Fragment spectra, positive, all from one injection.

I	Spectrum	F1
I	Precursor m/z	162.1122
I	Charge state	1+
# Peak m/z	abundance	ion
43.018	1000	C2H3O+
44.048	50
55.018	90	C3H3O+
57.033	350	C3H5O+
59.072	101
60.081	402	C3H10N+
61.029	224	C2H5O2+
85.028	684	C4H5O2+ (C3H11NO lost)
102.092	375	C5H12NO+ (C2H4O2 lost)
103.038	898	C4H7O3+ (C3H9N lost)
116.105	56
134.095	309
135.090	97
162.112	190	C7H16NO3+ precursor
ID: Composition C7H16NO3+; not identified further. Class: Organonitrogen compounds.

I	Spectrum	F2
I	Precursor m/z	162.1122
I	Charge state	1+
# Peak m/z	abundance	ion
41.039	131	C3H5+
43.019	352	C2H3O+
57.033	94	C3H5O+
60.081	1000	C3H10N+
81.047	69
84.043	76
85.029	158	C4H5O2+ (C3H11NO lost)
85.065	186	C5H9O+ (C2H7NO2 lost)
100.109	62
102.091	387	C5H12NO+ (C2H4O2 lost)
103.039	866	C4H7O3+ (C3H9N lost)
103.076	41	C5H11O2+ (C2H5NO lost)
121.051	209
146.096	44
147.074	141
162.109	363
ID: Composition C7H16NO3+; not identified further. Class: Organonitrogen compounds.

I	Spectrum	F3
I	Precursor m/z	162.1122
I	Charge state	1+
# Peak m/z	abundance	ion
42.034	225	C2H4N+
43.018	450	C2H3O+
59.073	108
60.081	977	C3H10N+
85.029	301	C4H5O2+ (C3H11NO lost)
99.040	77
102.090	244
103.039	1000	C4H7O3+ (C3H9N lost)
116.111	143
146.094	41
162.110	307
ID: Composition C7H16NO3+; not identified further. Class: Organonitrogen compounds.

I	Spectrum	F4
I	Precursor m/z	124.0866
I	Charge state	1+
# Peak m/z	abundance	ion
41.039	64	C3H5+ (C3H5N3 lost)
42.034	661	C2H4N+ (C4H6N2 lost)
55.055	81	C4H7+ (C2H3N3 lost)
81.058	81
83.060	657	C4H7N2+ (C2H3N lost)
107.060	32	C6H7N2+ (NH3 lost)
124.087	1000	C6H10N3+ precursor
ID: Composition C6H10N3+; not identified further. May be an in-source fragment.

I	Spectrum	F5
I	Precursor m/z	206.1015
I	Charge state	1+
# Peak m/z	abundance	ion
42.034	167	C2H4N+
43.017	315	C2H3O+
44.050	428	C2H6N+
45.033	91	C2H5O+
62.060	524	C2H8NO+
69.034	264	C4H5O+
73.029	351	C3H5O2+
74.060	1000	C3H8NO+
81.068	180
83.061	157
85.025	263
86.060	717	C4H8NO+
87.045	292	C4H7O2+
87.065	132
94.064	348
96.042	382
97.027	65	C5H5O2+
100.076	172	C5H10NO+
112.076	107	C6H10NO+ (C2H6O4 lost)
124.086	163
128.071	287	C6H10NO2+ (C2H6O3 lost)
143.069	331	C7H11O3+ (CH5NO2 lost)
148.083	324
158.076	94
188.090	329
206.098	171
ID: Composition C8H16NO5+; not identified further.
Chance of each structure for C8H15NO5 [M+H]+: 2-(Acetylamino)-2,6-Dideoxy-Alpha-Galactopyranose, CC(=O)NC1C(O)OC(C)C(O)C1O 0.11; none of these 0.89

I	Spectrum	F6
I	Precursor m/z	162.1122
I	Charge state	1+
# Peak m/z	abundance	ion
43.018	617	C2H3O+
44.050	153	C2H6N+
57.033	192	C3H5O+
60.081	987	C3H10N+ protonated trimethylamine
72.081	243
85.029	777	C4H5O2+ acylcarnitine marker
85.065	142
102.091	372	C5H12NO+ (C2H4O2 lost)
103.039	830	C4H7O3+ (piece *CC(O)CC(=O)O)
133.050	145
144.057	244
162.111	1000	C7H16NO3+ precursor
ID: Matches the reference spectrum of Carnitine. Formula C7H16NO3, ion [M]+, structure C[N+](C)(C)CC(O)CC(=O)O. (Organonitrogen compounds).

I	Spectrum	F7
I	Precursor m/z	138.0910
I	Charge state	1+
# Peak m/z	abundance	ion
41.039	128	C3H5+ (C5H7NO lost)
43.018	43	C2H3O+ (C6H9N lost)
81.057	61
92.050	54	C6H6N+ (C2H6O lost)
95.074	128
96.080	65	C6H10N+ (C2H2O lost)
110.072	24
110.910	81
120.079	46
121.089	538	C8H11N+•
122.060	69	C7H8NO+ (CH4 lost)
138.091	1000	C8H12NO+ precursor
ID: Composition C8H12NO+; not identified further.
Chance of each structure: 2,4,6-Trimethylpyridine 1-oxide, Cc1cc(C)[n+]([O-])c(C)c1 as [M+H]+ 0.17; 1-hydroxy-3,4,5-trimethylpyridin-1-ium, Cc1c[n+](O)cc(C)c1C as [M]+ 0.09; 1-hydroxy-2,3,4-trimethylpyridin-1-ium, Cc1cc[n+](O)c(C)c1C as [M]+ 0.09; 1-hydroxy-2,3,6-trimethylpyridin-1-ium, Cc1ccc(C)[n+](O)c1C as [M]+ 0.08; 2,4,5-trimethyl-1-oxidopyridin-1-ium, Cc1cc(C)[n+]([O-])cc1C as [M+H]+ 0.04; none of these 0.53

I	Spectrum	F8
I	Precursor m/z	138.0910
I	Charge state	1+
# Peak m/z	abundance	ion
41.038	41	C3H5+ (C5H7NO lost)
43.018	125	C2H3O+ (C6H9N lost)
55.056	79
56.049	47	C3H6N+ (C5H6O lost)
77.040	43
80.051	44
94.062	33
95.073	102
121.089	752	C8H11N+•
138.091	1000	C8H12NO+ precursor
ID: Composition C8H12NO+; not identified further.
Chance of each structure: 2,4,6-Trimethylpyridine 1-oxide, Cc1cc(C)[n+]([O-])c(C)c1 as [M+H]+ 0.17; 1-hydroxy-3,4,5-trimethylpyridin-1-ium, Cc1c[n+](O)cc(C)c1C as [M]+ 0.09; 1-hydroxy-2,3,4-trimethylpyridin-1-ium, Cc1cc[n+](O)c(C)c1C as [M]+ 0.09; 1-hydroxy-2,3,6-trimethylpyridin-1-ium, Cc1ccc(C)[n+](O)c1C as [M]+ 0.08; 2,4,5-trimethyl-1-oxidopyridin-1-ium, Cc1cc(C)[n+]([O-])cc1C as [M+H]+ 0.04; none of these 0.53

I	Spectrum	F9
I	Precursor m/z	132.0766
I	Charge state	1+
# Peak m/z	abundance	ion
43.030	122
44.050	1000	C2H6N+ (C2H4N2O2 lost)
87.055	46	C3H7N2O+ (CH3NO lost)
90.055	204	C3H8NO2+ (CH2N2 lost)
132.076	44	C4H10N3O2+ precursor
ID: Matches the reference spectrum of Creatine. Formula C4H9N3O2, ion [M+H]+, structure CN(CC(=O)O)C(=N)N. Class: Organic acids and derivatives / Carboxylic acids and derivatives.

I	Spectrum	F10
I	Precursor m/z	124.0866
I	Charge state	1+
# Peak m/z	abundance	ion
42.034	798	C2H4N+ (C4H6N2 lost)
43.019	54
66.032	39
68.013	84
83.060	572	C4H7N2+ (C2H3N lost)
106.065	80
107.061	72	C6H7N2+ (NH3 lost)
124.087	1000	C6H10N3+ precursor
ID: Composition C6H10N3+; not identified further. May be an in-source fragment.

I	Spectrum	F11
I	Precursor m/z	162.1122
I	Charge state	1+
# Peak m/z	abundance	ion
43.019	390	C2H3O+
58.951	53
60.081	770	C3H10N+
85.028	448	C4H5O2+ (C3H11NO lost)
102.091	303	C5H12NO+ (C2H4O2 lost)
103.038	1000	C4H7O3+ (C3H9N lost)
132.079	117
147.105	287
162.111	359	C7H16NO3+ precursor
ID: Composition C7H16NO3+; not identified further. Class: Organonitrogen compounds.

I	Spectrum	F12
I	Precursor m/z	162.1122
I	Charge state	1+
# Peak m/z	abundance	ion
41.038	63	C3H5+
43.019	1000	C2H3O+
45.034	140	C2H5O+
57.034	678	C3H5O+
58.064	130	C3H8N+
60.082	807
85.028	572	C4H5O2+ (C3H11NO lost)
85.064	175	C5H9O+ (C2H7NO2 lost)
102.091	577	C5H12NO+ (C2H4O2 lost)
103.039	734	C4H7O3+ (C3H9N lost)
106.067	107
146.034	178
147.100	132
162.112	302	C7H16NO3+ precursor
ID: Composition C7H16NO3+; not identified further. Class: Organonitrogen compounds.

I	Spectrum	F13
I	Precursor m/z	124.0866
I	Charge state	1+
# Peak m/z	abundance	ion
41.040	104
42.035	466	C2H4N+ (C4H6N2 lost)
43.029	47
81.044	102	C4H5N2+ (C2H5N lost)
83.060	268	C4H7N2+ (C2H3N lost)
106.029	83
107.060	57	C6H7N2+ (NH3 lost)
107.075	85
109.060	49
122.040	45
124.086	1000	C6H10N3+ precursor
ID: Composition C6H10N3+; not identified further. May be an in-source fragment.

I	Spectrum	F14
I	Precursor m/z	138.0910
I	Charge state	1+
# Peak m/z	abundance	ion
41.038	166	C3H5+ (C5H7NO lost)
42.035	161
43.018	61	C2H3O+ (C6H9N lost)
69.070	41	C5H9+ (C3H3NO lost)
79.053	44
80.061	41
83.055	33
93.069	57	C7H9+ (CH3NO lost)
95.073	88
95.083	80
96.081	124	C6H10N+ (C2H2O lost)
97.074	51
105.063	42
110.095	71
120.080	103	C8H10N+ (H2O lost)
121.088	398	C8H11N+•
123.067	41	C7H9NO+•
138.091	1000	C8H12NO+ precursor
ID: Composition C8H12NO+; not identified further.
Chance of each structure: 2,4,6-Trimethylpyridine 1-oxide, Cc1cc(C)[n+]([O-])c(C)c1 as [M+H]+ 0.17; 1-hydroxy-3,4,5-trimethylpyridin-1-ium, Cc1c[n+](O)cc(C)c1C as [M]+ 0.09; 1-hydroxy-2,3,4-trimethylpyridin-1-ium, Cc1cc[n+](O)c(C)c1C as [M]+ 0.09; 1-hydroxy-2,3,6-trimethylpyridin-1-ium, Cc1ccc(C)[n+](O)c1C as [M]+ 0.08; 2,4,5-trimethyl-1-oxidopyridin-1-ium, Cc1cc(C)[n+]([O-])cc1C as [M+H]+ 0.04; none of these 0.53

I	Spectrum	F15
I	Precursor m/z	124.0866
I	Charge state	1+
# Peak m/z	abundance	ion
42.034	588	C2H4N+ (C4H6N2 lost)
66.034	62	C4H4N+ (C2H6N2 lost)
67.041	28
83.060	692	C4H7N2+ (C2H3N lost)
107.061	265	C6H7N2+ (NH3 lost)
124.086	1000	C6H10N3+ precursor
ID: Composition C6H10N3+; not identified further. May be an in-source fragment.

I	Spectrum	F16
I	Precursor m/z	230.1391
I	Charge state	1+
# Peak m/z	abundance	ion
42.035	162
44.050	67	C2H6N+
58.063	14
62.060	39
66.033	80	C4H4N+
82.065	179	C5H8N+
107.061	212	C6H7N2+
124.087	196	C6H10N3+
127.030	45
128.029	16
148.086	277	C8H10N3+ (C4H6N2 lost)
149.081	65	C7H9N4+ (C5H7N lost)
185.158	60
189.110	15
230.139	1000	C12H16N5+ precursor
ID: Composition C12H16N5+; not identified further. Class: Diazines.

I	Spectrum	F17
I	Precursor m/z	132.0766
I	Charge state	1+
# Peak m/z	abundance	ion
43.030	129
44.050	1000	C2H6N+ (C2H4N2O2 lost)
90.055	205	C3H8NO2+ (CH2N2 lost)
ID: [M+H]+ of C4H9N3O2: Creatine, CN(CC(=O)O)C(=N)N. Class: Carboxylic acids and derivatives.
Chance of each structure for C4H9N3O2 [M+H]+: Creatine, CN(CC(=O)O)C(=N)N 0.91; none of these 0.09

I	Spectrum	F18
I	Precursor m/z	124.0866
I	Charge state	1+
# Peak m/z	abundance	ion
42.034	733	C2H4N+ (C4H6N2 lost)
43.017	68
66.034	121	C4H4N+ (C2H6N2 lost)
79.054	58
83.060	368	C4H7N2+ (C2H3N lost)
107.058	57
124.087	1000	C6H10N3+ precursor
ID: Composition C6H10N3+; not identified further. May be an in-source fragment.

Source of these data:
Sample origin: Homo sapiens
Mass spectrometer: 6545 Q-TOF LC/MS
Study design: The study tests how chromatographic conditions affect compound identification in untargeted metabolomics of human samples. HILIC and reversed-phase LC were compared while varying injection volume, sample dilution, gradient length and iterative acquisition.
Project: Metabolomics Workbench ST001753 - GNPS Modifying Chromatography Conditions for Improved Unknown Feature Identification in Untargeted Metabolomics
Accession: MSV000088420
